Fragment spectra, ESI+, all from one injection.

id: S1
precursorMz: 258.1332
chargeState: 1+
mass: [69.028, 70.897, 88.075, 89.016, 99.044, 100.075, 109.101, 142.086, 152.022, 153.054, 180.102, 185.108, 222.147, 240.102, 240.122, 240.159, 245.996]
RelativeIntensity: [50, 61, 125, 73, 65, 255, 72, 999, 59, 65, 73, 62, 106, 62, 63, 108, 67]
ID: The ion is C12H20NO5+. tR 3.0 min.
Fragment ions: m/z 88.075 C4H10NO+ (C8H10O4 lost); m/z 99.044 C5H7O2+ (C7H13NO3 lost); m/z 100.075 C5H10NO+ (C7H10O4 lost); m/z 109.101 C8H13+ (C4H7NO5 lost); m/z 142.086 C7H12NO2+ (C5H8O3 lost); m/z 153.054 C8H9O3+ (C4H11NO2 lost); m/z 180.102 C10H14NO2+ (C2H6O3 lost); m/z 240.122 C12H18NO4+ (H2O lost)

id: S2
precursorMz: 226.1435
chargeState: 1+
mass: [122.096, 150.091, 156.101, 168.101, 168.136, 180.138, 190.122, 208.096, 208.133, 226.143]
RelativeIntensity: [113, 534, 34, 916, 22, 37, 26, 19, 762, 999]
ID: C12H20NO3+; most likely C12H19NO3 as [M+H]+. No structure assigned. tR 3.1 min.
Fragment ions: m/z 122.096 C8H12N+ (C4H8O3 lost); m/z 150.091 C9H12NO+ (C3H8O2 lost); m/z 168.101 C9H14NO2+ (C3H6O lost); m/z 180.138 C11H18NO+ (CH2O2 lost); m/z 208.133 C12H18NO2+ (H2O lost); m/z 226.143 C12H20NO3+ (precursor)

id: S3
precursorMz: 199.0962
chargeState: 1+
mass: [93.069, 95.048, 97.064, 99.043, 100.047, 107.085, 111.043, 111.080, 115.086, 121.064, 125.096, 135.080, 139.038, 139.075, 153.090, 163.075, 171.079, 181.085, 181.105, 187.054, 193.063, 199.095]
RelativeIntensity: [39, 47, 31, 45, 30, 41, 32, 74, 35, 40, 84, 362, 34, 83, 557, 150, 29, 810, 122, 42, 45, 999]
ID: Level 3: related to the [M+H]+ ion of Terrein, CC=CC1=CC(=O)C(O)C1O, with +C2H4O (+44.0262 Da). So [M+H]+ of C10H14O4. The scaffold is a hypothesis. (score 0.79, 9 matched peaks). tR 3.2 min.
Fragment ions: m/z 93.069 C7H9+ (C3H6O4 lost); m/z 95.048 C6H7O+ (C4H8O3 lost); m/z 111.043 C6H7O2+ (C4H8O2 lost); m/z 125.096 C8H13O+ (C2H2O3 lost); m/z 135.080 C9H11O+ (CH2O2 + H2O lost); m/z 139.075 C8H11O2+ (C2H4O2 lost); m/z 153.090 C9H13O2+ (CH2O2 lost); m/z 163.075 C10H11O2+ (2 H2O lost); m/z 181.085 C10H13O3+ (H2O lost); m/z 199.095 C10H15O4+ (precursor)

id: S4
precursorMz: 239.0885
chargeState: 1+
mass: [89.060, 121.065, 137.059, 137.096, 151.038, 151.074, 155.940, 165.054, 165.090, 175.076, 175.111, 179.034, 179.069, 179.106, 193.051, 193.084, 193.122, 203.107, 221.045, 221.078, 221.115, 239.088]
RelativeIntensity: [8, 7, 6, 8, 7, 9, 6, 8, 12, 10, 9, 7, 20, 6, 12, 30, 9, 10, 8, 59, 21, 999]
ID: The ion is C10H16NaO5+. Another ion of the same compound would help confirm this. tR 3.3 min.
Fragment ions: m/z 89.060 C4H9O2+ (C6H7NaO3 lost); m/z 121.065 C8H9O+ (C2H7NaO4 lost); m/z 137.059 C8H9O2+ (C2H7NaO3 lost); m/z 137.096 C9H13O+ (CH3NaO4 lost); m/z 151.038 C8H7O3+ (C2H9NaO2 lost); m/z 151.074 C9H11O2+ (CH5NaO3 lost); m/z 165.054 C9H9O3+ (CH7NaO2 lost); m/z 165.090 C10H13O2+ (H3NaO3 lost); m/z 179.069 C10H11O3+ (H5NaO2 lost); m/z 221.078 C10H14NaO4+ (H2O lost); m/z 239.088 C10H16NaO5+ (precursor)

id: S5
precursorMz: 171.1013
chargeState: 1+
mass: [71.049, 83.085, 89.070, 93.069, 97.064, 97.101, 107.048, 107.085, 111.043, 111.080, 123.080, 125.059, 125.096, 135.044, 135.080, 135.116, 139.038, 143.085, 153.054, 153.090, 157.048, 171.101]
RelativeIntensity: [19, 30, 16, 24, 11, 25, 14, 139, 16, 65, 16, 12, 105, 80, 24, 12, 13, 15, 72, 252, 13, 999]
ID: C9H15O3+; most likely C9H14O3 as [M+H]+. No structure assigned. tR 3.3 min.
Fragment ions: m/z 71.049 C4H7O+ (C5H8O2 lost); m/z 83.085 C6H11+ (C3H4O3 lost); m/z 93.069 C7H9+ (C2H6O3 lost); m/z 97.064 C6H9O+ (C3H6O2 lost); m/z 97.101 C7H13+ (C2H2O3 lost); m/z 107.048 C7H7O+ (C2H8O2 lost); m/z 107.085 C8H11+ (CH2O2 + H2O lost); m/z 111.043 C6H7O2+ (C3H8O lost); m/z 111.080 C7H11O+ (C2H4O2 lost); m/z 123.080 C8H11O+ (CH4O2 lost); m/z 125.059 C7H9O2+ (C2H6O lost); m/z 125.096 C8H13O+ (CH2O2 lost); m/z 135.080 C9H11O+ (2 H2O lost); m/z 153.090 C9H13O2+ (H2O lost); m/z 171.101 C9H15O3+ (precursor)

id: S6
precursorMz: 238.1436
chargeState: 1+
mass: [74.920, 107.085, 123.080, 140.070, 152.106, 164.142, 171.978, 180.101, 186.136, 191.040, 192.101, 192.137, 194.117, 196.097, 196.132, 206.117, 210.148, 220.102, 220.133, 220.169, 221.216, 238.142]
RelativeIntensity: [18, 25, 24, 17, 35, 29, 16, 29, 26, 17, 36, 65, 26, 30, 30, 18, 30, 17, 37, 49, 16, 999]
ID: The ion is C13H20NO3+. tR 3.8 min.
Fragment ions: m/z 107.085 C8H11+ (C5H9NO3 lost); m/z 123.080 C8H11O+ (C5H9NO2 lost); m/z 140.070 C7H10NO2+ (C6H10O lost); m/z 152.106 C9H14NO+ (C4H6O2 lost); m/z 180.101 C10H14NO2+ (C3H6O lost); m/z 192.101 C11H14NO2+ (C2H6O lost); m/z 192.137 C12H18NO+ (CH2O2 lost); m/z 194.117 C11H16NO2+ (C2H4O lost); m/z 196.097 C10H14NO3+ (C3H6 lost); m/z 196.132 C11H18NO2+ (C2H2O lost); m/z 206.117 C12H16NO2+ (CH4O lost); m/z 210.148 C12H20NO2+ (CO lost); m/z 220.133 C13H18NO2+ (H2O lost); m/z 238.142 C13H20NO3+ (precursor)

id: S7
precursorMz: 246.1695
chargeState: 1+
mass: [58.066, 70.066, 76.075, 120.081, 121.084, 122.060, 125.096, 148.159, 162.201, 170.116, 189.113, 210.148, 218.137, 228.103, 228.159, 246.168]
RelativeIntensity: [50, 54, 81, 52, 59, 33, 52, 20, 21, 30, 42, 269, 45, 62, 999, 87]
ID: The ion is C12H24NO4+. Likely class: Fatty Acyls. tR 3.8 min.
Fragment ions: m/z 58.066 C3H8N+ (C9H16O4 lost); m/z 70.066 C4H8N+ (C8H16O4 lost); m/z 76.075 C3H10NO+ (C9H14O3 lost); m/z 120.081 C8H10N+ (C4H14O4 lost); m/z 125.096 C8H13O+ (C4H11NO3 lost); m/z 210.148 C12H20NO2+ (2 H2O lost); m/z 218.137 C10H20NO4+ (C2H4 lost); m/z 228.159 C12H22NO3+ (H2O lost); m/z 246.168 C12H24NO4+ (precursor)

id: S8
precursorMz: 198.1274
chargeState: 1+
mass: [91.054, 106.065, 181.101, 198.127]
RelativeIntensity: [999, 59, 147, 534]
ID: The ion is C14H16N+. Likely class: Benzene and substituted derivatives. tR 3.9 min.
Fragment ions: m/z 91.054 C7H7+ (C7H9N lost); m/z 106.065 C7H8N+ (C7H8 lost); m/z 181.101 C14H13+ (NH3 lost); m/z 198.127 C14H16N+ (precursor)

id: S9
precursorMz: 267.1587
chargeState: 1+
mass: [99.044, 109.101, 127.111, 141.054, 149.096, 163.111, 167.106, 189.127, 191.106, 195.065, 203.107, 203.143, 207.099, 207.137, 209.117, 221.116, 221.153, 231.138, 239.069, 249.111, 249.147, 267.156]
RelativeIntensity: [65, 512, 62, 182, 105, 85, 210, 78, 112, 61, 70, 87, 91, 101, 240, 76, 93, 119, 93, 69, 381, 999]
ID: Unassigned. tR 5.3 min.

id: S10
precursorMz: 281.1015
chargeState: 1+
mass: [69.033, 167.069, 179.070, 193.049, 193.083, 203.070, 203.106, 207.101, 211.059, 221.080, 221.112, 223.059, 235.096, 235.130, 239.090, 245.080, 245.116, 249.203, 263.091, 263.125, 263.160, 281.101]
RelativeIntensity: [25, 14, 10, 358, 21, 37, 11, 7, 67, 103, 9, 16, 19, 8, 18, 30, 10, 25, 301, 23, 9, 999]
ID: C14H17O6+; most likely C14H16O6 as [M+H]+. No structure assigned. tR 5.4 min.
Fragment ions: m/z 69.033 C4H5O+; m/z 167.069 C9H11O3+ (C5H6O3 lost); m/z 193.049 C10H9O4+ (C4H8O2 lost); m/z 203.070 C12H11O3+ (C2H6O3 lost); m/z 211.059 C10H11O5+ (C4H6O lost); m/z 221.080 C12H13O4+ (C2H4O2 lost); m/z 223.059 C11H11O5+ (C3H6O lost); m/z 235.096 C13H15O4+ (CH2O2 lost); m/z 239.090 C12H15O5+ (C2H2O lost); m/z 245.080 C14H13O4+ (2 H2O lost); m/z 263.091 C14H15O5+ (H2O lost); m/z 281.101 C14H17O6+ (precursor)

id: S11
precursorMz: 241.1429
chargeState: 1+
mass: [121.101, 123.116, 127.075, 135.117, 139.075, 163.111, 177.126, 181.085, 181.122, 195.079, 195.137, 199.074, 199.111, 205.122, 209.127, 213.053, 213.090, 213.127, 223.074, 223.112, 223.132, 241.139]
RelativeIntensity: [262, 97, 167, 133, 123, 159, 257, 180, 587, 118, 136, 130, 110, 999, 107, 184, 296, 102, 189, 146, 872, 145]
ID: C13H21O4+; most likely C13H20O4 as [M+H]+. No structure assigned. tR 5.4 min.
Fragment ions: m/z 121.101 C9H13+ (C4H8O4 lost); m/z 123.116 C9H15+ (C4H6O4 lost); m/z 127.075 C7H11O2+ (C6H10O2 lost); m/z 135.117 C10H15+ (C3H6O4 lost); m/z 139.075 C8H11O2+ (C5H10O2 lost); m/z 163.111 C11H15O+ (C2H6O3 lost); m/z 177.126 C12H17O+ (CH2O2 + H2O lost); m/z 181.085 C10H13O3+ (C3H8O lost); m/z 181.122 C11H17O2+ (C2H4O2 lost); m/z 195.137 C12H19O2+ (CH2O2 lost); m/z 205.122 C13H17O2+ (2 H2O lost); m/z 223.132 C13H19O3+ (H2O lost)

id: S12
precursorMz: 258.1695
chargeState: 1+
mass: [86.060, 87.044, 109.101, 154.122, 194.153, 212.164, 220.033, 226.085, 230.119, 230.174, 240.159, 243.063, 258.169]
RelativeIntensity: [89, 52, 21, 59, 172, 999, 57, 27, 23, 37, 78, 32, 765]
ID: The ion is C13H24NO4+. Likely class: Carboxylic acids and derivatives. tR 5.7 min.
Fragment ions: m/z 86.060 C4H8NO+ (C9H16O3 lost); m/z 87.044 C4H7O2+ (C9H17NO2 lost); m/z 154.122 C9H16NO+ (C4H8O3 lost); m/z 194.153 C12H20NO+ (CH2O2 + H2O lost); m/z 212.164 C12H22NO2+ (CH2O2 lost); m/z 240.159 C13H22NO3+ (H2O lost); m/z 258.169 C13H24NO4+ (precursor)

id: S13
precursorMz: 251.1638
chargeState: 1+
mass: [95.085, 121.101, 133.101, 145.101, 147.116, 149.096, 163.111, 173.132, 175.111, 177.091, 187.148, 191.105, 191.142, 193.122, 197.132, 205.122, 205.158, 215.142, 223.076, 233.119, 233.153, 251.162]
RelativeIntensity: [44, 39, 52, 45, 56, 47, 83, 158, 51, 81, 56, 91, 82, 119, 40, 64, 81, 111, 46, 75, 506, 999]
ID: Unassigned. tR 5.9 min.

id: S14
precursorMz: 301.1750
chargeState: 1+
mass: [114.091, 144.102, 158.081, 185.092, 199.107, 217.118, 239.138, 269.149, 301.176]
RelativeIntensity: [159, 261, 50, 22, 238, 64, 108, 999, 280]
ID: The ion is C14H25N2O5+. tR 6.3 min.
Fragment ions: m/z 114.091 C6H12NO+ (C8H13NO4 lost); m/z 144.102 C7H14NO2+ (C7H11NO3 lost); m/z 158.081 C7H12NO3+ (C7H13NO2 lost); m/z 199.107 C9H15N2O3+ (C5H10O2 lost); m/z 217.118 C9H17N2O4+ (C5H8O lost); m/z 239.138 C12H19N2O3+ (C2H6O2 lost); m/z 269.149 C13H21N2O4+ (CH4O lost); m/z 301.176 C14H25N2O5+ (precursor)

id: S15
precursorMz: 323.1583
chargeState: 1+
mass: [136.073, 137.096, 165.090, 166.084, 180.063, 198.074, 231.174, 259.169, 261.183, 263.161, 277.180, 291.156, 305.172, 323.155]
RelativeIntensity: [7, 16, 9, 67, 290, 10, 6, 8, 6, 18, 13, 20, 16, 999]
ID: The ion is C14H24N2NaO5+. Another ion of the same compound would help confirm this. tR 6.4 min.
Fragment ions: m/z 137.096 C9H13O+ (C5H11N2NaO4 lost); m/z 166.084 C7H13NNaO2+ (C7H11NO3 lost); m/z 180.063 C7H11NNaO3+ (C7H13NO2 lost); m/z 323.155 C14H24N2NaO5+ (precursor)

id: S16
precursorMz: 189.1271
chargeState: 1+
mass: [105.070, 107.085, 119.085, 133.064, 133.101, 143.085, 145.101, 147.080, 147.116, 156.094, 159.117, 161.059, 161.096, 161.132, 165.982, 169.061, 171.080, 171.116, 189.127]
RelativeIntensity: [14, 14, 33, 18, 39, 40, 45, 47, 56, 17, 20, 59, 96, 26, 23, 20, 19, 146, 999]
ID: The ion is C13H17O+. tR 6.4 min.
Fragment ions: m/z 105.070 C8H9+ (C5H8O lost); m/z 107.085 C8H11+ (C5H6O lost); m/z 119.085 C9H11+ (C4H6O lost); m/z 133.064 C9H9O+ (C4H8 lost); m/z 133.101 C10H13+ (C3H4O lost); m/z 143.085 C11H11+ (C2H6O lost); m/z 145.101 C11H13+ (C2H4O lost); m/z 147.080 C10H11O+ (C3H6 lost); m/z 147.116 C11H15+ (C2H2O lost); m/z 156.094 C12H12+•; m/z 159.117 C12H15+ (CH2O lost); m/z 161.096 C11H13O+ (C2H4 lost); m/z 161.132 C12H17+ (CO lost); m/z 171.116 C13H15+ (H2O lost); m/z 189.127 C13H17O+ (precursor)

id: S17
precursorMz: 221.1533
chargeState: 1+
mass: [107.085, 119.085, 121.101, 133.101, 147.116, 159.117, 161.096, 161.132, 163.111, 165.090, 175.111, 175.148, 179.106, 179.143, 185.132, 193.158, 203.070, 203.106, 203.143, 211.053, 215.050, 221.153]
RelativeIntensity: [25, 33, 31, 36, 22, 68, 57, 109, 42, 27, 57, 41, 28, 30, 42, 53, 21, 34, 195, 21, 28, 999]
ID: The ion is C14H21O2+. tR 6.5 min.
Fragment ions: m/z 107.085 C8H11+ (C6H10O2 lost); m/z 119.085 C9H11+ (C5H10O2 lost); m/z 121.101 C9H13+ (C5H8O2 lost); m/z 133.101 C10H13+ (C4H8O2 lost); m/z 147.116 C11H15+ (C3H6O2 lost); m/z 159.117 C12H15+ (C2H6O2 lost); m/z 161.096 C11H13O+ (C3H8O lost); m/z 161.132 C12H17+ (C2H4O2 lost); m/z 163.111 C11H15O+ (C3H6O lost); m/z 165.090 C10H13O2+ (C4H8 lost); m/z 175.111 C12H15O+ (C2H6O lost); m/z 175.148 C13H19+ (CH2O2 lost); m/z 179.106 C11H15O2+ (C3H6 lost); m/z 179.143 C12H19O+ (C2H2O lost); m/z 185.132 C14H17+ (2 H2O lost); m/z 193.158 C13H21O+ (CO lost); m/z 203.143 C14H19O+ (H2O lost); m/z 221.153 C14H21O2+ (precursor)

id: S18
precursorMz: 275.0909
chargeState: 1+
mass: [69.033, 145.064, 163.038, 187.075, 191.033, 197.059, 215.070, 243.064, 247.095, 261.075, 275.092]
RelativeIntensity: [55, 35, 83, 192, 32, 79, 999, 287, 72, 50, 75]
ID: The ion is C15H15O5+. tR 6.6 min.
Fragment ions: m/z 69.033 C4H5O+; m/z 163.038 C9H7O3+ (C6H8O2 lost); m/z 187.075 C12H11O2+ (C3H4O3 lost); m/z 197.059 C13H9O2+ (C2H6O3 lost); m/z 215.070 C13H11O3+ (C2H4O2 lost); m/z 243.064 C14H11O4+ (CH4O lost); m/z 247.095 C14H15O4+ (CO lost); m/z 261.075 C14H13O5+ (CH2 lost); m/z 275.092 C15H15O5+ (precursor)

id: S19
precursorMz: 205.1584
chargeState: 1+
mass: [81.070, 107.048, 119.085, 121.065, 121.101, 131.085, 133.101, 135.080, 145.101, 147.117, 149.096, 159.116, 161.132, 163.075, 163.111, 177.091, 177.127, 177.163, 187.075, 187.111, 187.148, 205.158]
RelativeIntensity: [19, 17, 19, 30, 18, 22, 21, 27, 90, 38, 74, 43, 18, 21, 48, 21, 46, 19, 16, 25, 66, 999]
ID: The ion is C14H21O+. tR 6.7 min.
Fragment ions: m/z 81.070 C6H9+ (C8H12O lost); m/z 107.048 C7H7O+ (C7H14 lost); m/z 119.085 C9H11+ (C5H10O lost); m/z 121.065 C8H9O+ (C6H12 lost); m/z 121.101 C9H13+ (C5H8O lost); m/z 131.085 C10H11+ (C4H10O lost); m/z 133.101 C10H13+ (C4H8O lost); m/z 135.080 C9H11O+ (C5H10 lost); m/z 145.101 C11H13+ (C3H8O lost); m/z 147.117 C11H15+ (C3H6O lost); m/z 149.096 C10H13O+ (C4H8 lost); m/z 159.116 C12H15+ (C2H6O lost); m/z 161.132 C12H17+ (C2H4O lost); m/z 163.111 C11H15O+ (C3H6 lost); m/z 177.127 C12H17O+ (C2H4 lost); m/z 177.163 C13H21+ (CO lost); m/z 187.148 C14H19+ (H2O lost); m/z 205.158 C14H21O+ (precursor)

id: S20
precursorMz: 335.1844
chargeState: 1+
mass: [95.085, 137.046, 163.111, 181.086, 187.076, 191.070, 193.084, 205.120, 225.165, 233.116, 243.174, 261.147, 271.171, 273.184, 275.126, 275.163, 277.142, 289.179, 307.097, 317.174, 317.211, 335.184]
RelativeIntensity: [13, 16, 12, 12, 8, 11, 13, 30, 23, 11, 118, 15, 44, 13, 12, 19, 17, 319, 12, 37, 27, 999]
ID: C19H27O5+; most likely C19H26O5 as [M+H]+. No structure assigned. tR 6.8 min.
Fragment ions: m/z 243.174 C17H23O+ (C2H4O4 lost); m/z 261.147 C16H21O3+ (C3H6O2 lost); m/z 273.184 C18H25O2+ (CH2O3 lost); m/z 275.163 C17H23O3+ (C2H4O2 lost); m/z 277.142 C16H21O4+ (C3H6O lost); m/z 289.179 C18H25O3+ (CH2O2 lost); m/z 317.174 C19H25O4+ (H2O lost); m/z 335.184 C19H27O5+ (precursor)

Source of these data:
Source given for the study: environmental samples
Instrument: LTQ Orbitrap Elite
Preparation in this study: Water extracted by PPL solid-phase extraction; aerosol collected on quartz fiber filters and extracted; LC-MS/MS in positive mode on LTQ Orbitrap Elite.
This injection: material: aerosol; setting: coastal air; method: LC-MS/MS positive mode, LTQ Orbitrap Elite; latitude and longitude as deposited: 32.87 N, 117.25 W
Title: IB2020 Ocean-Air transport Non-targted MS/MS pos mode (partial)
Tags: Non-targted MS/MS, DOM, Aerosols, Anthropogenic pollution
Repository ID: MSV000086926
